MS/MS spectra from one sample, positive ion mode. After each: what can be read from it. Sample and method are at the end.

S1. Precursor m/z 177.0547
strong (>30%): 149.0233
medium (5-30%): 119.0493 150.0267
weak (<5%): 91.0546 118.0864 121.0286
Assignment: The ion is C10H9O3+. Elutes at 4.5 min.
Peaks:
- 149.0233 C8H5O3+ (loss of C2H4)
- 119.0493 C8H7O+ (loss of C2H2O2)
- 91.0546 C7H7+ (loss of C3H2O3)

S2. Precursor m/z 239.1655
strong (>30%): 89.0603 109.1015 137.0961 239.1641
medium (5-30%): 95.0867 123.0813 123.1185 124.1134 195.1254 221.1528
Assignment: The ion is C14H23O3+. Elutes at 4.5 min.
Peaks:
- 239.1641 C14H23O3+ (precursor)
- 137.0961 C9H13O+
- 123.0813 C8H11O+
- 109.1015 C8H13+
- 95.0867 C7H11+

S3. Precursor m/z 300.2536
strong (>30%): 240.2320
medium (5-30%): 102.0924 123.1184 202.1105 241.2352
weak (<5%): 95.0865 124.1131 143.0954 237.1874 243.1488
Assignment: The ion is C17H34NO3+. Elutes at 4.6 min.
Peaks:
- 240.2320 C15H30NO+ (loss of C2H4O2)

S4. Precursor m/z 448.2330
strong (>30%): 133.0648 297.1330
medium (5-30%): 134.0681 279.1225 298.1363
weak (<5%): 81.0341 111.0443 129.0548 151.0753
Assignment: Likely formula C24H30O7 ([M+NH4]+, ion C24H34NO7+). Likely class: Benzene and substituted derivatives. Elutes at 4.6 min.
Peaks:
- 297.1330 C15H21O6+
- 279.1225 C15H19O5+
- 151.0753 C9H11O2+
- 133.0648 C9H9O+
- 81.0341 C5H5O+

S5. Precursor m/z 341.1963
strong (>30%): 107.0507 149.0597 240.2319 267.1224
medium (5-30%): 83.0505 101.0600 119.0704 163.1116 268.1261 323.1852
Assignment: Likely formula C18H28O6 ([M+H]+, ion C18H29O6+). Likely class: Benzene and substituted derivatives. Elutes at 4.7 min.
Peaks:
- 323.1852 C18H27O5+ (loss of H2O)
- 267.1224 C14H19O5+ (loss of C4H10O)
- 163.1116 C11H15O+
- 149.0597 C9H9O2+
- 119.0704 C5H11O3+
- 101.0600 C5H9O2+
Chance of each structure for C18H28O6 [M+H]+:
- 0.21 CC(C)(C)c1cc(CCC(=O)OCC(CO)(CO)CO)ccc1O (in silico)
- 0.79 none of these

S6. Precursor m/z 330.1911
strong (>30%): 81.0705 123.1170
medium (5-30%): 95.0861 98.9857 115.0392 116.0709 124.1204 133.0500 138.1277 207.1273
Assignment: Likely formula C16H27NO6 ([M+H]+, ion C16H28NO6+). Likely class: Fatty Acyls. Elutes at 4.7 min.
Peaks:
- 138.1277 C9H16N+
- 133.0500 C5H9O4+
- 116.0709 C5H10NO2+
- 115.0392 C5H7O3+
- 95.0861 C7H11+
- 81.0705 C6H9+

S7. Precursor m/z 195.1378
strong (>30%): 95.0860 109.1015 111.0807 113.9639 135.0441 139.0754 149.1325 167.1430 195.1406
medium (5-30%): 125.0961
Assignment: The ion is C12H19O2+. Elutes at 4.7 min.
Peaks:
- 195.1406 C12H19O2+ (precursor)
- 167.1430 C11H19O+ (loss of CO)
- 149.1325 C11H17+ (loss of CH2O2)
- 139.0754 C8H11O2+ (loss of C4H8)
- 125.0961 C8H13O+ (loss of C4H6O)
- 111.0807 C7H11O+ (loss of C5H8O)
- 109.1015 C8H13+ (loss of C4H6O2)
- 95.0860 C7H11+

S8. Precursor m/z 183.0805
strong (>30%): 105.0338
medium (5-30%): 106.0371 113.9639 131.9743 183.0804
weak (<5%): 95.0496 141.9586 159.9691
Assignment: Best structure, with high confidence: Benzophenone, O=C(c1ccccc1)c1ccccc1 (C13H10O, [M+H]+). Likely class: Benzene and substituted derivatives. Elutes at 4.8 min.
Peaks:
- 183.0804 C13H11O+ (precursor)
- 105.0338 C7H5O+ benzoyl
- 95.0496 C6H7O+ (loss of C7H4)
Chance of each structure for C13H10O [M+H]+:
- 0.94 Benzophenone, O=C(c1ccccc1)c1ccccc1
- 0.06 none of these

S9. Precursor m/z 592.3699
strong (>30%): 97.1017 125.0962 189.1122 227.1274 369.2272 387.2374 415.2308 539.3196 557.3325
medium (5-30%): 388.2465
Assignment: The ion is C29H54NO11+. Elutes at 4.8 min.
Peaks:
- 557.3325 C29H49O10+ (loss of H2O + NH3)
- 387.2374 C20H35O7+
- 369.2272 C20H33O6+
- 227.1274 C12H19O4+
- 189.1122 C9H17O4+
- 125.0962 C8H13O+
- 97.1017 C7H13+

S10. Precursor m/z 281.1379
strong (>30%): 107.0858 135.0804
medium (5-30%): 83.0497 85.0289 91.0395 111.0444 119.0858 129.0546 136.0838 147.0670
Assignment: The ion is C15H21O5+. Elutes at 4.9 min.
Peaks:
- 135.0804 C9H11O+
- 129.0546 C6H9O3+
- 119.0858 C9H11+
- 111.0444 C6H7O2+
- 107.0858 C8H11+
- 91.0395 C3H7O3+
- 85.0289 C4H5O2+
- 83.0497 C5H7O+
Chance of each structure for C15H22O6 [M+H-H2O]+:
- 0.09 Cc1ccc(C2OC(CO)C(O)C(C(O)CO)O2)cc1C
- 0.05 Cc1ccc(C2OCC(O)C(C(O)C(O)CO)O2)c(C)c1
- 0.86 none of these

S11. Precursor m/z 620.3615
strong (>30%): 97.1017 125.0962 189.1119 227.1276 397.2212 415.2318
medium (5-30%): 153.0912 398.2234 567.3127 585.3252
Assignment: Ion formula probably C30H54NO12+. Elutes at 4.9 min.
Peaks:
- 227.1276 C12H19O4+
- 189.1119 C9H17O4+
- 153.0912 C9H13O2+
- 125.0962 C8H13O+
- 97.1017 C7H13+

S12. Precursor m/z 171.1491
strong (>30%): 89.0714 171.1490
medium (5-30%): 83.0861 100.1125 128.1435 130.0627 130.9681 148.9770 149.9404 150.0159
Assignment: Likely formula C9H18N2O ([M+H]+, ion C9H19N2O+). Elutes at 5.0 min.
Peaks:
- 171.1490 C9H19N2O+ (precursor)
- 128.1435 C8H18N+ (loss of HNCO)
- 100.1125 C6H14N+ (loss of C3H5NO)
- 89.0714 C3H9N2O+ (loss of C6H10)
- 83.0861 C6H11+ (loss of C3H8N2O)
Chance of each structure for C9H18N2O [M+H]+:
- 0.13 1-Cyclohexyl-3-ethylurea, CCNC(=O)NC1CCCCC1
- 0.87 none of these

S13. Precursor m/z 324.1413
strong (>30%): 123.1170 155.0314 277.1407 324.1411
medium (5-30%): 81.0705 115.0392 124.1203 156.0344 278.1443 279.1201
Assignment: Likely formula C14H23NO6 ([M+Na]+, ion C14H23NNaO6+). Likely class: Fatty Acyls. Elutes at 5.0 min.
Peaks:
- 324.1411 C14H23NNaO6+ (precursor)
- 279.1201 C13H20NaO5+ (loss of CH3NO)
- 155.0314 C5H8NaO4+
- 115.0392 C5H7O3+
- 81.0705 C6H9+

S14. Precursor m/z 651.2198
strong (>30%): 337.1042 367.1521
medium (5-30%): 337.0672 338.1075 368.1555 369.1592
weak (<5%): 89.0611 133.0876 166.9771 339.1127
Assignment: The ion is C36H36NaO10+. Elutes at 5.1 min.
Peaks:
- 367.1521 C20H24NaO5+
- 337.1042 C18H18NaO5+

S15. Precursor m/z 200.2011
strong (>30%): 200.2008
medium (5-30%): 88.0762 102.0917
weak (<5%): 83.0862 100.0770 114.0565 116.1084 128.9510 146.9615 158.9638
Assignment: Likely formula C12H25NO ([M+H]+, ion C12H26NO+). Elutes at 5.1 min.
Peaks:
- 200.2008 C12H26NO+ (precursor)
- 102.0917 C5H12NO+ (loss of C7H14)
- 88.0762 C4H10NO+
- 83.0862 C6H11+
Chance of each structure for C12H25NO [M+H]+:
- 0.30 N,N-Dimethyldecanamide, CCCCCCCCCC(=O)N(C)C
- 0.10 Dodecanamide, CCCCCCCCCCCC(N)=O
- 0.60 none of these

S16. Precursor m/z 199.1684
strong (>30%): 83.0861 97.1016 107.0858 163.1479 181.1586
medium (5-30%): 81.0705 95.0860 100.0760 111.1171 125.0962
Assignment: The ion is C12H23O2+. Elutes at 5.2 min.
Peaks:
- 181.1586 C12H21O+ (loss of H2O)
- 163.1479 C12H19+ (loss of 2 H2O)
- 125.0962 C8H13O+ (loss of C4H10O)
- 111.1171 C8H15+ (loss of C4H8O2)
- 107.0858 C8H11+ (loss of C4H12O2)
- 97.1016 C7H13+
- 95.0860 C7H11+
- 83.0861 C6H11+
- 81.0705 C6H9+

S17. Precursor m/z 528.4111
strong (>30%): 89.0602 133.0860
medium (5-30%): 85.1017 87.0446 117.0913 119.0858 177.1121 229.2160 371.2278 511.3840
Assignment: Likely formula C26H54O9 ([M+NH4]+, ion C26H58NO9+). Likely class: Organooxygen compounds. Elutes at 5.2 min.
Peaks:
- 511.3840 C26H55O9+ (loss of NH3)
- 371.2278 C16H35O9+
- 229.2160 C14H29O2+
- 177.1121 C8H17O4+
- 133.0860 C6H13O3+
- 119.0858 C9H11+
- 117.0913 C6H13O2+
- 89.0602 C4H9O2+
- 87.0446 C4H7O2+
- 85.1017 C6H13+
Chance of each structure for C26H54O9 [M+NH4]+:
- 0.46 CCCCCCCCCCOCCOCCOCCOCCOCCOCCOCCOCCO
- 0.05 CC(C)CCCCCCCOCCOCCOCCOCCOCCOCCOCCOCCO
- 0.49 none of these

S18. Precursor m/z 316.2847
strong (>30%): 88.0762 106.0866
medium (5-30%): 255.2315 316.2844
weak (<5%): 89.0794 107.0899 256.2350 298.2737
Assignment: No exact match. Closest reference: Lauryl diethanolamide, CCCCCCCCCCCC(=O)N(CCO)CCO ([M+H]+ 288.2533), shifted by +28.0313 (+C2H4). That gives C18H37NO3 ([M+H]+). Suggests C2H4 more (chain two carbons longer, or two methyls). Treat the relationship as a lead only. Elutes at 5.2 min.
Peaks:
- 316.2844 C18H38NO3+ (precursor)
- 298.2737 C18H36NO2+ (loss of H2O)
- 255.2315 C16H31O2+ (loss of C2H7NO)
- 106.0866 C4H12NO2+
- 88.0762 C4H10NO+

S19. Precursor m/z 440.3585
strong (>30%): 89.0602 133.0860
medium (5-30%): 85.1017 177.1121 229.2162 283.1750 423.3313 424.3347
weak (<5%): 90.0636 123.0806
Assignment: Likely formula C22H46O7 ([M+NH4]+, ion C22H50NO7+). Elutes at 5.3 min.
Peaks:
- 423.3313 C22H47O7+ (loss of NH3)
- 283.1750 C12H27O7+
- 229.2162 C14H29O2+
- 177.1121 C8H17O4+
- 133.0860 C6H13O3+
- 123.0806 C8H11O+
- 89.0602 C4H9O2+
- 85.1017 C6H13+
Chance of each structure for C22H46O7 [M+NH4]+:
- 0.45 CCCCCCCCCCOCCOCCOCCOCCOCCOCCO
- 0.06 CC(C)CCCCCCCOCCOCCOCCOCCOCCOCCO
- 0.49 none of these

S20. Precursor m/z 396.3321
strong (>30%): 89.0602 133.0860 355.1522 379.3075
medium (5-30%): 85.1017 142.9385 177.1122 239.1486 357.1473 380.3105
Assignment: Likely formula C20H42O6 ([M+NH4]+, ion C20H46NO6+). Elutes at 5.3 min.
Peaks:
- 379.3075 C20H43O6+ (loss of NH3)
- 239.1486 C10H23O6+
- 177.1122 C8H17O4+
- 133.0860 C6H13O3+
- 89.0602 C4H9O2+
- 85.1017 C6H13+
Chance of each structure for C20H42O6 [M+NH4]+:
- 0.32 2-[2-[2-[2-(2-decoxyethoxy)ethoxy]ethoxy]ethoxy]ethanol, CCCCCCCCCCOCCOCCOCCOCCOCCO
- 0.05 CCCCCCC(C)CCOCCOCCOCCOCCOCCO
- 0.03 CCCCCCCC(C)COCCOCCOCCOCCOCCO
- 0.60 none of these

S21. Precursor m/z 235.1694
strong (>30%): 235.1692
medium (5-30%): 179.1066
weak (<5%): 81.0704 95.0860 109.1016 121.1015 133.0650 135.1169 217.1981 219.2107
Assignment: Likely formula C15H22O2 ([M+H]+, ion C15H23O2+). Elutes at 5.3 min.
Peaks:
- 235.1692 C15H23O2+ (precursor)
- 179.1066 C11H15O2+ (loss of C4H8)
- 135.1169 C10H15+
- 133.0650 C9H9O+
- 121.1015 C9H13+
- 109.1016 C8H13+
- 95.0860 C7H11+
- 81.0704 C6H9+
Chance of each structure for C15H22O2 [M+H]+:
- 0.32 3,5-Ditert-butyl-4-hydroxybenzaldehyde, CC(C)(C)c1cc(C=O)cc(C(C)(C)C)c1O
- 0.07 3,5-Di-tert-butylsalicylaldehyde, CC(C)(C)c1cc(C=O)c(O)c(C(C)(C)C)c1
- 0.61 none of these

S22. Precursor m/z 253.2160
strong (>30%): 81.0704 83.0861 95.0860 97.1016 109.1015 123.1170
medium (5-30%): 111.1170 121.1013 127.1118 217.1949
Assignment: The ion is C16H29O2+. Likely class: Fatty Acyls. Elutes at 5.3 min.
Peaks:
- 217.1949 C16H25+ (loss of 2 H2O)
- 127.1118 C8H15O+
- 121.1013 C9H13+
- 111.1170 C8H15+
- 109.1015 C8H13+
- 97.1016 C7H13+
- 95.0860 C7H11+
- 83.0861 C6H11+
- 81.0704 C6H9+

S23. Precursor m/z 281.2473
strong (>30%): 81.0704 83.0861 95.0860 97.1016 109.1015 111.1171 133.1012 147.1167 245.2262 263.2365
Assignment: The ion is C18H33O2+. Likely class: Fatty Acyls. Elutes at 5.3 min.
Peaks:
- 245.2262 C18H29+ (loss of 2 H2O)
- 147.1167 C11H15+
- 133.1012 C10H13+
- 111.1171 C8H15+
- 109.1015 C8H13+
- 97.1016 C7H13+
- 95.0860 C7H11+
- 83.0861 C6H11+
- 81.0704 C6H9+

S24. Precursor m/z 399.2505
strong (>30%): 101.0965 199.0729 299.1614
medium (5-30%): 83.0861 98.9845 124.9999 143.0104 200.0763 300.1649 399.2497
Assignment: C18H39O7P, seen as [M+H]+. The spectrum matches Tri(butoxyethyl)phosphate, C(COCCCC)OP(=O)(OCCOCCCC)OCCOCCCC (MSI level 2). Elutes at 5.3 min.
Peaks:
- 399.2497 C18H40O7P+ (precursor)
- 299.1614 C12H28O6P+ from *OP(=O)(OCCOCCCC)OCCOCCCC
- 199.0729 C6H16O5P+
- 143.0104 C2H8O5P+
- 124.9999 C2H6O4P+
- 101.0965 C6H13O+ from *CCOCCCC
- 98.9845 H4O4P+
- 83.0861 C6H11+

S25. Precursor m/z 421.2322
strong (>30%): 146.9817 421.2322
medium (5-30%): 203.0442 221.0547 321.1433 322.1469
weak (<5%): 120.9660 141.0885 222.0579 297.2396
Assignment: Likely formula C18H39O7P ([M+Na]+, ion C18H39NaO7P+). Likely class: Organic phosphoric acids and derivatives. Elutes at 5.3 min.
Peaks:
- 421.2322 C18H39NaO7P+ (precursor)
- 321.1433 C12H27NaO6P+
- 221.0547 C6H15NaO5P+
- 203.0442 C6H13NaO4P+
- 146.9817 C2H5NaO4P+
- 141.0885 C6H14NaO2+
Chance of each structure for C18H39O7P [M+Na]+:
- 0.17 Tri(butoxyethyl)phosphate, CCCCOCCOP(=O)(OCCOCCCC)OCCOCCCC
- 0.83 none of these

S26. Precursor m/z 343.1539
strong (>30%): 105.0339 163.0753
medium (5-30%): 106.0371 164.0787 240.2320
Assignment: The ion is C20H23O5+. Likely class: Benzene and substituted derivatives. Elutes at 5.4 min.
Peaks:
- 163.0753 C10H11O2+
- 105.0339 C7H5O+

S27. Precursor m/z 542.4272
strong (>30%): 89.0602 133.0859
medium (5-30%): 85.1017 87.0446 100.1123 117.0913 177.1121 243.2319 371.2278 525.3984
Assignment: The ion is C27H60NO9+. Likely class: Organooxygen compounds. Elutes at 5.4 min.
Peaks:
- 371.2278 C16H35O9+
- 243.2319 C15H31O2+
- 177.1121 C8H17O4+
- 133.0859 C6H13O3+
- 117.0913 C6H13O2+
- 89.0602 C4H9O2+
- 87.0446 C4H7O2+
- 85.1017 C6H13+

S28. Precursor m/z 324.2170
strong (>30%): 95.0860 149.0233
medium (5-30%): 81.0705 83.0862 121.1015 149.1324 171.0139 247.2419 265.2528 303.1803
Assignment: Likely formula C18H26O4 ([M+NH4]+, ion C18H30NO4+). Likely class: Benzene and substituted derivatives. Elutes at 5.4 min.
Peaks:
- 149.1324 C11H17+
- 149.0233 C8H5O3+
- 121.1015 C9H13+
- 95.0860 C7H11+
- 83.0862 C6H11+
- 81.0705 C6H9+
Chance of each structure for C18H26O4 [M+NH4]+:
- 0.06 Dipentyl phthalate, CCCCCOC(=O)c1ccccc1C(=O)OCCCCC
- 0.05 1-O-butyl 2-O-hexyl benzene-1,2-dicarboxylate, CCCCCCOC(=O)c1ccccc1C(=O)OCCCC
- 0.04 CCCCOC(=O)c1ccccc1C(=O)OCC(CC)CC
- 0.85 none of these

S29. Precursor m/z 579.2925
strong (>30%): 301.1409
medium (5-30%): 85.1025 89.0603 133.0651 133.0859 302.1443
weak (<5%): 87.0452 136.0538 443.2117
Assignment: The ion is C32H44NaO8+. Elutes at 5.4 min.
Peaks:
- 301.1409 C16H22NaO4+
- 133.0651 C9H9O+

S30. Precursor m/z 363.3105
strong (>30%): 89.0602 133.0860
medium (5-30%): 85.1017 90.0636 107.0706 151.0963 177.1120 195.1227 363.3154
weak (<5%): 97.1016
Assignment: The ion is C20H43O5+. Likely class: Organooxygen compounds. Elutes at 5.4 min.
Peaks:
- 363.3154 C20H43O5+ (precursor)
- 195.1227 C8H19O5+
- 151.0963 C6H15O4+
- 107.0706 C4H11O3+
- 85.1017 C6H13+

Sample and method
Organism: Homo sapiens
Instrument: Q Exactive
Preparation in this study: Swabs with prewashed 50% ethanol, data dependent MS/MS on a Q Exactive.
Extract: 50% ethanol swab
Material: skin or object surface swab
Study: MS Group 4 Person 4.1 through 4.4
MassIVE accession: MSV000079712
